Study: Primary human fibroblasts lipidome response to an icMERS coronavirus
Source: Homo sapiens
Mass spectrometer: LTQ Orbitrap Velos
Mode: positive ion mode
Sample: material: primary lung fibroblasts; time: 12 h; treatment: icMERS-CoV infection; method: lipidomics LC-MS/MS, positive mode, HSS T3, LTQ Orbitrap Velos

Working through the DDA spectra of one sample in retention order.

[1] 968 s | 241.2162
  95.0852=763 C7H11+
  97.1010=1000 C7H13+
  101.1142=327
  109.1010=603 C8H13+
  111.1166=730 C8H15+
  125.1328=517 C9H17+
  135.1177=504
  167.1387=349
  200.0201=560
  205.1957=596 C15H25+ (2 H2O lost)
  223.1691=705
  223.2063=749 C15H27O+ (H2O lost)
  225.1878=298
Composition C15H29O2+; not identified further.

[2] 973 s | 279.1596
  90.9930=64
  95.0851=105 C7H11+
  123.1166=115 C9H15+
  149.0235=1000 C8H5O3+
  149.1328=123 C11H17+
  153.0914=95 C9H13O2+
  167.1066=102 C10H15O2+
  218.0066=84
  222.8365=90
  226.8841=77
  261.2205=178
Ion C16H23O4+, likely [M+H]+ of C16H22O4; structure open.
Structure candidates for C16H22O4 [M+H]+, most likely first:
Dibutyl phthalate, CCCCOC(=O)c1ccccc1C(=O)OCCCC: 30%
none of these: 70%

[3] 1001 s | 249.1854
  109.1012=30 C8H13+
  118.1231=14
  123.1172=11 C9H15+
  132.1383=48
  133.0640=7 C9H9O+
  135.0807=57 C9H11O+
  137.0596=8 C8H9O2+
  137.1322=7 C10H17+
  147.0805=23 C10H11O+
  149.0963=69 C10H13O+
  151.0755=137 C9H11O2+ (C7H14 lost)
  161.0963=47 C11H13O+ (C5H12O lost)
  163.1115=13 C11H15O+ (C5H10O lost)
  165.0913=147 C10H13O2+ (C6H12 lost)
  175.1120=44 C12H15O+ (C4H10O lost)
  177.1274=14 C12H17O+ (C4H8O lost)
  179.1069=59 C11H15O2+ (C5H10 lost)
  189.1272=11 C13H17O+ (C3H8O lost)
  193.1220=20 C12H17O2+ (C4H8 lost)
  207.1358=9
  231.1745=60 C16H23O+ (H2O lost)
  249.1852=1000 C16H25O2+ (precursor)
Ion C16H25O2+, likely [M+H]+ of C16H24O2; structure open. Class: Organooxygen compounds.
